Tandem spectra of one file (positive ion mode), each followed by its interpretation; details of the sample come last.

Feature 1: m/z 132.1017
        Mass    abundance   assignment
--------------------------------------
      86.096          100 C5H12N+ (CH2O2 lost)
      90.055           64 C3H8NO2+ (C3H6 lost)
     132.102           47 C6H14NO2+ (precursor)
      88.076            9 C4H10NO+ (C2H4O lost)
     114.091            4 C6H12NO+ (H2O lost)
Result: Ion formula C6H14NO2+; adduct and structure open. (p = 1.00). Observed at 0.3 min.

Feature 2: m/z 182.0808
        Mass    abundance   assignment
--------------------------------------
     136.075          100 C8H10NO+ (CH2O2 lost)
     123.044           40 C7H7O2+ (C2H5NO lost)
     165.054           39 C9H9O3+ (NH3 lost)
     119.049           25 C8H7O+ (CH5NO2 lost)
     147.044           20 C9H7O2+ (H2O + NH3 lost)
      91.054            9 C7H7+ (C2H5NO3 lost)
     182.080            6 C9H12NO3+ (precursor)
Result: [M+H]+, C9H11NO3, NC(Cc1ccc(O)cc1)C(=O)O, Tyrosine [level 2] Isomers are not excluded. Observed at 0.4 min.

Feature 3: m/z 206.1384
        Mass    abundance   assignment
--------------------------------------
      76.076          100 C3H10NO+ (C6H10O3 lost)
     206.138           76 C9H20NO4+ (precursor)
     188.128           48 C9H18NO3+ (H2O lost)
     102.055           30 C4H8NO2+ (C5H12O2 lost)
     170.117           24 C9H16NO2+ (2 H2O lost)
     103.075            7 C5H11O2+ (C4H9NO2 lost)
      95.049            7 C6H7O+ (C3H13NO3 lost)
      85.065            6 C5H9O+ (C4H11NO3 lost)
Result: C9H19NO4, seen as [M+H]+. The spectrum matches Dexpanthenol, CC(C)(CO)C(O)C(=O)NCCCO (MSI level 2). Observed at 0.5 min.

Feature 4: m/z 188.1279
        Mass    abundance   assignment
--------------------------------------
     188.128          100 C9H18NO3+ (precursor)
     102.055           15 C4H8NO2+ (C5H10O lost)
     170.117           11 C9H16NO2+ (H2O lost)
     142.123           11 C8H16NO+ (CH2O2 lost)
     160.097            7 C7H14NO3+ (C2H4 lost)
      86.060            6 C4H8NO+ (C5H10O2 lost)
      95.049            6 C6H7O+ (C3H11NO2 lost)
     142.086            4 C7H12NO2+ (C2H6O lost)
     116.071            3 C5H10NO2+ (C4H8O lost)
      84.044            3 C4H6NO+ (C5H12O2 lost)
      76.076            3 C3H10NO+ (C6H8O2 lost)
     124.076            3 C7H10NO+ (C2H8O2 lost)
     132.066            3 C5H10NO3+ (C4H8 lost)
      86.097            2 C5H12N+ (C4H6O3 lost)
     128.070            2 C6H10NO2+ (C3H8O lost)
      88.039            2 C3H6NO2+ (C6H12O lost)
     170.080            2
     113.059            2 C6H9O2+ (C3H9NO lost)
     114.055            2 C5H8NO2+ (C4H10O lost)
     152.107            1 C9H14NO+ (2 H2O lost)
     159.064            1
     129.102            1
Result: Ion formula C9H18NO3+; adduct and structure open. (p = 0.99). Observed at 0.6 min.

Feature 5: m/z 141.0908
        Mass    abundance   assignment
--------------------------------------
      97.065          100 C6H9O+ (C2H4O lost)
      95.049           11 C6H7O+ (C2H6O lost)
     141.091           11 C8H13O2+ (precursor)
      99.044            7 C5H7O2+ (C3H6 lost)
      95.085            6 C7H11+ (CH2O2 lost)
     113.059            5 C6H9O2+ (C2H4 lost)
     112.967            4
Result: Ion formula C8H13O2+; adduct and structure open. (p = 1.00). Observed at 0.6 min.

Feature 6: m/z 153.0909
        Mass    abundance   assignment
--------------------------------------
     111.080          100 C7H11O+ (C2H2O lost)
     153.091           70 C9H13O2+ (precursor)
      95.049           43 C6H7O+ (C3H6O lost)
     108.961           39
      93.070           22 C7H9+ (C2H4O2 lost)
     109.065           19 C7H9O+ (C2H4O lost)
     107.085           17 C8H11+ (CH2O2 lost)
     135.080           17 C9H11O+ (H2O lost)
     111.044           15 C6H7O2+ (C3H6 lost)
     125.060           15 C7H9O2+ (C2H4 lost)
      79.054           14 C6H7+ (C3H6O2 lost)
     107.049           11 C7H7O+ (C2H6O lost)
      81.070           11 C6H9+ (C3H4O2 lost)
     125.096            9 C8H13O+ (CO lost)
      83.049            9 C5H7O+ (C4H6O lost)
      91.054            7 C7H7+ (C2H6O2 lost)
      99.044            7 C5H7O2+ (C4H6 lost)
     139.072            7
     130.016            7
     127.073            6
      97.065            5 C6H9O+ (C3H4O lost)
     135.044            5
Result: Ion formula C9H13O2+; adduct and structure open. (p = 1.00). Observed at 0.6 min.

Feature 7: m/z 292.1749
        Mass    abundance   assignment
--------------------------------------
     274.164          100 C13H24NO5+ (H2O lost)
     208.133           16 C12H18NO2+ (CH8O4 lost)
     256.154           11 C13H22NO4+ (2 H2O lost)
     238.143            5 C13H20NO3+ (3 H2O lost)
Result: C13H26NO6+; most likely C13H25NO6 as [M+H]+. No structure assigned. (p = 0.92). Observed at 0.6 min.

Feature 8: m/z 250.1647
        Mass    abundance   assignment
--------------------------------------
     204.159          100 C10H22NO3+ (CH2O2 lost)
     100.112           70 C6H14N+ (C5H10O5 lost)
     250.165           50 C11H24NO5+ (precursor)
     158.117           29 C8H16NO2+ (C3H8O3 lost)
     104.070           24 C4H10NO2+ (C7H14O3 lost)
     112.112           20 C7H14N+ (C4H10O5 lost)
     130.122           17 C7H16NO+ (C4H8O4 lost)
     146.117           11 C7H16NO2+ (C4H8O3 lost)
      88.039           10 C3H6NO2+ (C8H18O3 lost)
     184.133            5 C10H18NO2+ (CH6O3 lost)
     232.153            5 C11H22NO4+ (H2O lost)
     232.134            5
     138.127            5 C9H16N+ (C2H8O5 lost)
Result: C11H24NO5+; most likely C11H23NO5 as [M+H]+. No structure assigned. (p = 0.99). Observed at 0.6 min.
Chance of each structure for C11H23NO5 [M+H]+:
- CCCCCC(NCC(O)C(O)CO)C(=O)O (in silico), p=0.09
- CCCCCC(NC(CO)(CO)CO)C(=O)O (in silico), p=0.03
- something else, p=0.88

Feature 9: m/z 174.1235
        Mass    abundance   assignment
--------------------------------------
     115.075          100 C6H11O2+ (CH5N3 lost)
     174.123           87 C7H16N3O2+ (precursor)
      87.044           67 C4H7O2+ (C3H9N3 lost)
      86.060            8 C4H8NO+ (C3H8N2O lost)
     132.102            8 C6H14NO2+ (CH2N2 lost)
     128.082            7 C5H10N3O+ (C2H6O lost)
     128.107            5
Result: C7H16N3O2+; most likely C7H15N3O2 as [M+H]+. No structure assigned. (p = 0.99). Observed at 0.7 min.
Chance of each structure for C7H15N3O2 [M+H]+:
- ethyl 4-(diaminomethylideneamino)butanoate, CCOC(=O)CCCNC(=N)N (in silico), p=0.17
- something else, p=0.83

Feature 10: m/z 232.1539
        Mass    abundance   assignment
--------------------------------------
      85.028          100 C4H5O2+ (C7H17NO2 lost)
     232.154           37 C11H22NO4+ (precursor)
     173.080           13 C8H13O4+ (C3H9N lost)
     130.086            7 C6H12NO2+ (C5H10O2 lost)
     144.102            6 C7H14NO2+ (C4H8O2 lost)
     188.118            5
      94.065            4 C6H8N+ (C5H14O4 lost)
Result: acylcarnitine; CAR 4:0; C11H21NO4; [M+H]+. Observed at 0.7 min.

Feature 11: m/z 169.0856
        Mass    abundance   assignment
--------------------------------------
     141.091          100 C8H13O2+ (CO lost)
     109.065           86 C7H9O+ (C2H4O2 lost)
     123.080           73 C8H11O+ (CH2O2 lost)
     169.086           46 C9H13O3+ (precursor)
     151.075           43 C9H11O2+ (H2O lost)
      99.044           36 C5H7O2+ (C4H6O lost)
      81.070           36 C6H9+ (C3H4O3 lost)
      95.085           33 C7H11+ (C2H2O3 lost)
      99.080           30 C6H11O+ (C3H2O2 lost)
     111.044           20 C6H7O2+ (C3H6O lost)
      97.065           20 C6H9O+ (C3H4O2 lost)
     127.075           18 C7H11O2+ (C2H2O lost)
     141.054           13 C7H9O3+ (C2H4 lost)
     111.080           11 C7H11O+ (C2H2O2 lost)
      95.049            8 C6H7O+ (C3H6O2 lost)
     124.969            7
     125.059            7 C7H9O2+ (C2H4O lost)
     105.070            7 C8H9+ (CH2O2 + H2O lost)
      79.054            6 C6H7+ (C3H6O3 lost)
     133.064            6 C9H9O+ (2 H2O lost)
     109.028            6 C6H5O2+ (C3H8O lost)
     123.044            5 C7H7O2+ (C2H6O lost)
Result: Ion formula C9H13O3+; adduct and structure open. May be an in-source fragment. (p = 1.00). Observed at 0.7 min.

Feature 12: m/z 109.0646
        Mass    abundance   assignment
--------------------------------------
     109.065          100 C7H9O+ (precursor)
      81.070           48 C6H9+ (CO lost)
      79.054           41 C6H7+ (CH2O lost)
      81.034           14 C5H5O+ (C2H4 lost)
      91.054            5 C7H7+ (H2O lost)
      94.041            2
Result: Ion formula C7H9O+; adduct and structure open. (p = 1.00). Observed at 0.7 min.

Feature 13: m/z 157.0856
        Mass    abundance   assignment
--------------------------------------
      97.065          100 C6H9O+ (C2H4O2 lost)
     139.075           26 C8H11O2+ (H2O lost)
     111.080           23 C7H11O+ (CH2O2 lost)
     157.086           16 C8H13O3+ (precursor)
      87.044            5 C4H7O2+ (C4H6O lost)
     111.044            4 C6H7O2+ (C2H6O lost)
Result: Ion formula C8H13O3+; adduct and structure open. (p = 1.00). Observed at 0.7 min.

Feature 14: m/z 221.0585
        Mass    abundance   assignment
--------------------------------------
     221.058          100 C10H10ClN4+ (precursor)
     186.090           53 C10H10N4+•
     185.082           19 C10H9N4+ (HCl lost)
      89.060            6
     108.068            6   C6H8N2+•
     203.022            4
      94.052            3
     169.063            2
Result: C10H10ClN4+; most likely C10H9ClN4 as [M+H]+. No structure assigned. (p = 0.94). Observed at 0.7 min.
Chance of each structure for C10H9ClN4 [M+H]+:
- 4-N-(6-chloropyridazin-3-yl)benzene-1,4-diamine, Nc1ccc(Nc2ccc(Cl)nn2)cc1, p=0.29
- 4-N-(5-chloropyrimidin-2-yl)benzene-1,4-diamine, Nc1ccc(Nc2ncc(Cl)cn2)cc1, p=0.04
- Nc1ccc(Nc2nccc(Cl)n2)cc1 (in silico), p=0.03
- something else, p=0.64

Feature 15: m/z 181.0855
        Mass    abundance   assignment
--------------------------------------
     135.080          100 C9H11O+ (CH2O2 lost)
     163.075           77 C10H11O2+ (H2O lost)
     181.085           72 C10H13O3+ (precursor)
      99.044           63 C5H7O2+ (C5H6O lost)
      95.049           36 C6H7O+ (C4H6O2 lost)
     121.064           32 C8H9O+ (C2H4O2 lost)
     124.050           27
     123.044           22 C7H7O2+ (C3H6O lost)
     139.075           21 C8H11O2+ (C2H2O lost)
      93.070           21 C7H9+ (C3H4O3 lost)
     107.085           19 C8H11+ (C2H2O3 lost)
     138.066           16
     117.070           13 C9H9+ (CH2O2 + H2O lost)
     137.082           10
     111.044            9 C6H7O2+ (C4H6O lost)
     142.061            9
     111.080            8 C7H11O+ (C3H2O2 lost)
      97.064            8 C6H9O+ (C4H4O2 lost)
     107.049            8 C7H7O+ (C3H6O2 lost)
     109.064            7 C7H9O+ (C3H4O2 lost)
      91.054            7 C7H7+ (C3H6O3 lost)
      79.054            7 C6H7+ (C4H6O3 lost)
Result: Ion formula C10H13O3+; adduct and structure open. (p = 1.00). Observed at 0.7 min.

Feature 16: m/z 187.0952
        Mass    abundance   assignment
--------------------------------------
     141.091          100 C8H13O2+ (CH2O2 lost)
      81.070           58 C6H9+ (C3H6O4 lost)
      99.080           47 C6H11O+ (C3H4O3 lost)
     109.065           39 C7H9O+ (C2H6O3 lost)
     123.080           34 C8H11O+ (CH2O2 + H2O lost)
     127.075           30 C7H11O2+ (C2H4O2 lost)
     169.086           28 C9H13O3+ (H2O lost)
     169.017           16
      85.065           16 C5H9O+ (C4H6O3 lost)
      95.085           16 C7H11+ (C2H4O4 lost)
     187.095           16 C9H15O4+ (precursor)
     126.091           15
     151.075           13 C9H11O2+ (2 H2O lost)
     113.059           10 C6H9O2+ (C3H6O2 lost)
     129.055            9 C6H9O3+ (C3H6O lost)
      97.065            8 C6H9O+ (C3H6O3 lost)
      95.049            7 C6H7O+ (C3H8O3 lost)
      99.044            5 C5H7O2+ (C4H8O2 lost)
     131.085            5
     113.096            4 C7H13O+ (C2H2O3 lost)
     143.055            4
      79.054            4 C6H7+ (C3H8O4 lost)
Result: C9H15O4+; most likely C9H14O4 as [M+H]+. No structure assigned. (p = 0.95). Observed at 0.7 min.

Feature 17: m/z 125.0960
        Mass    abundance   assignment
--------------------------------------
     125.096          100 C8H13O+ (precursor)
      97.065           60 C6H9O+ (C2H4 lost)
     107.085           52 C8H11+ (H2O lost)
      83.049           35 C5H7O+ (C3H6 lost)
      79.054           34 C6H7+ (C2H6O lost)
      81.070           21 C6H9+ (C2H4O lost)
      91.054            6 C7H7+ (CH6O lost)
      95.049            5 C6H7O+ (C2H6 lost)
     107.049            4
      97.101            4 C7H13+ (CO lost)
     105.070            4
     109.064            3 C7H9O+ (CH4 lost)
      83.086            3 C6H11+ (C2H2O lost)
     111.044            3
     110.036            2
Result: Ion formula C8H13O+; adduct and structure open. Likely class: Organooxygen compounds. (p = 1.00). Observed at 0.8 min.

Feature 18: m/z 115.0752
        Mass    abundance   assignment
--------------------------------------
      97.065          100 C6H9O+ (H2O lost)
     115.075           97 C6H11O2+ (precursor)
      87.044           93 C4H7O2+ (C2H4 lost)
      97.028           26
      91.948           21
      87.007           15
      90.948           13
     103.023           13
      79.054           10 C6H7+ (2 H2O lost)
      98.096           10
Result: C6H11O2+; most likely C6H10O2 as [M+H]+. No structure assigned. (p = 0.97). Observed at 0.8 min.
Chance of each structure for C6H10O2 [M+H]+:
- 3-hexenoic acid, CCC=CCC(=O)O, p=0.07
- Adipaldehyde, O=CCCCCC=O, p=0.06
- 4-methyl-2-oxopentanal, CC(C)CC(=O)C=O, p=0.05
- 2,3-hexanedione, CCCC(=O)C(C)=O, p=0.05
- Hexane-2,5-dione, CC(=O)CCC(C)=O, p=0.04
- something else, p=0.73

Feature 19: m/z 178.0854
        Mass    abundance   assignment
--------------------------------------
     178.086          100 C10H12NO2+ (precursor)
     132.080           40 C9H10N+ (CH2O2 lost)
     119.049           10 C8H7O+ (C2H5NO lost)
     160.075           10 C10H10NO+ (H2O lost)
     136.075            8 C8H10NO+ (C2H2O lost)
     150.091            4 C9H12NO+ (CO lost)
     130.065            3 C9H8N+ (CH4O2 lost)
      91.054            3 C7H7+ (C3H5NO2 lost)
     163.062            3
     172.941            3
     118.046            2
     132.044            2 C8H6NO+ (C2H6O lost)
Result: C10H12NO2+; most likely C10H11NO2 as [M+H]+. No structure assigned. (p = 0.78). Observed at 0.8 min.

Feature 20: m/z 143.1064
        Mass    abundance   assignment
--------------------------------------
     107.085          100 C8H11+ (2 H2O lost)
      85.065           88 C5H9O+ (C3H6O lost)
     125.096           77 C8H13O+ (H2O lost)
      97.101           40 C7H13+ (CH2O2 lost)
     143.106           35 C8H15O2+ (precursor)
      83.049           20 C5H7O+ (C3H8O lost)
      83.086           20 C6H11+ (C2H4O2 lost)
      81.070           10 C6H9+ (C2H6O2 lost)
      79.054            8 C6H7+ (C2H8O2 lost)
      97.065            5 C6H9O+ (C2H6O lost)
Result: C8H15O2+; most likely C8H14O2 as [M+H]+. No structure assigned. (p = 0.80). Observed at 0.8 min.

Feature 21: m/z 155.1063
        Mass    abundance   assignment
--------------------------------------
     155.106          100 C9H15O2+ (precursor)
      97.065           72 C6H9O+ (C3H6O lost)
      99.044           50 C5H7O2+ (C4H8 lost)
      95.085           46 C7H11+ (C2H4O2 lost)
     111.080           31 C7H11O+ (C2H4O lost)
      95.049           30 C6H7O+ (C3H8O lost)
     109.065           26 C7H9O+ (C2H6O lost)
     109.101           26 C8H13+ (CH2O2 lost)
     137.096           24 C9H13O+ (H2O lost)
     111.044           21 C6H7O2+ (C3H8 lost)
     140.047           21
      81.070           17 C6H9+ (C3H6O2 lost)
      93.070           16 C7H9+ (C2H6O2 lost)
      85.065           13 C5H9O+ (C4H6O lost)
     113.963           13
     127.075            9 C7H11O2+ (C2H4 lost)
     137.060            8
     113.096            7 C7H13O+ (C2H2O lost)
     123.044            7
      79.054            6 C6H7+ (C3H8O2 lost)
     107.085            5 C8H11+ (CH4O2 lost)
     131.974            5
Result: C9H15O2+; most likely C9H14O2 as [M+H]+. No structure assigned. (p = 0.85). Observed at 0.9 min.

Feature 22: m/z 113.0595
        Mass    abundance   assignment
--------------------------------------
     113.059          100 C6H9O2+ (precursor)
      95.049           98 C6H7O+ (H2O lost)
      85.065           72 C5H9O+ (CO lost)
     101.052            9
      95.085            8
      95.013            7
      85.028            6 C4H5O2+ (C2H4 lost)
      89.951            5
      96.081            5
      96.044            5
     110.057            4
Result: C6H9O2+; most likely C6H8O2 as [M+H]+. No structure assigned. (p = 0.92). Observed at 0.9 min.
Chance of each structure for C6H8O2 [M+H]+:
- 3-Methyl-1,2-cyclopentanedione, CC1CCC(=O)C1=O, p=0.13
- 4-methyl-2-oxopent-3-enal, CC(C)=CC(=O)C=O, p=0.06
- 2-methylpent-2-enedial, CC(C=O)=CCC=O, p=0.03
- something else, p=0.78

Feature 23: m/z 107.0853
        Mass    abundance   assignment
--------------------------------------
      91.054          100 C7H7+ (CH4 lost)
     107.085           95 C8H11+ (precursor)
      79.054           59 C6H7+ (C2H4 lost)
     105.070           42
      95.049            5
Result: Ion formula C8H11+; adduct and structure open. (p = 1.00). Observed at 0.9 min.
Chance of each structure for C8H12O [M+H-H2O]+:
- 2,5-dimethylcyclohexa-2,4-dien-1-ol, CC1=CC=C(C)C(O)C1, p=0.07
- 1,5-dimethylcyclohexa-2,4-dien-1-ol, CC1=CC=CC(C)(O)C1, p=0.06
- 1,4-dimethylcyclohexa-2,4-dien-1-ol, CC1=CCC(C)(O)C=C1, p=0.05
- something else, p=0.82

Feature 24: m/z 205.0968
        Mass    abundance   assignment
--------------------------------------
     188.070          100 C11H10NO2+ (NH3 lost)
     146.060           94 C9H8NO+ (C2H5NO lost)
     144.080           15 C10H10N+ (CH3NO2 lost)
     118.065           12 C8H8N+ (C3H5NO2 lost)
     159.091            9 C10H11N2+ (CH2O2 lost)
     170.059            6 C11H8NO+ (H2O + NH3 lost)
     132.081            6 C9H10N+ (C2H3NO2 lost)
Result: Tryptophan, C11H12N2O2, [M+H]+, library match (level 2). SMILES c1ccc2c(CC(N)C(=O)O)c[nH]c2c1 Could also be O=C(O)CNCc1c[nH]c2ccccc12. Observed at 0.9 min.

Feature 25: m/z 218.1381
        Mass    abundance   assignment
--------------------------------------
     190.143          100 C9H20NO3+ (CO lost)
     172.133           76 C9H18NO2+ (CH2O2 lost)
     154.122           39 C9H16NO+ (CH2O2 + H2O lost)
     158.117           35 C8H16NO2+ (C2H4O2 lost)
     104.070           28 C4H10NO2+ (C6H10O2 lost)
     218.135           25
      86.096           18 C5H12N+ (C5H8O4 lost)
     140.107           14 C8H14NO+ (C2H6O3 lost)
     200.128           12 C10H18NO3+ (H2O lost)
      95.085            9 C7H11+ (C3H9NO4 lost)
      98.096            9 C6H12N+ (C4H8O4 lost)
     109.101            8 C8H13+ (C2H7NO4 lost)
      88.039            6 C3H6NO2+ (C7H14O2 lost)
     172.096            6 C8H14NO3+ (C2H6O lost)
     123.080            5 C8H11O+ (C2H9NO3 lost)
     121.061            5
      79.055            4 C6H7+ (C4H13NO4 lost)
     102.055            4 C4H8NO2+ (C6H12O2 lost)
Result: Ion formula C10H20NO4+; adduct and structure open. Likely class: Carboxylic acids and derivatives. (p = 1.00). Observed at 1.0 min.

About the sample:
Study organism: Homo sapiens
MS platform: Q Exactive
Study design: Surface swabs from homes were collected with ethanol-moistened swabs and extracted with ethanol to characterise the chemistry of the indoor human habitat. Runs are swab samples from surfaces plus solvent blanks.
Material: surface swab
Setting: house
Extract: ethanol
Study: Homechem LCMS data
Keywords: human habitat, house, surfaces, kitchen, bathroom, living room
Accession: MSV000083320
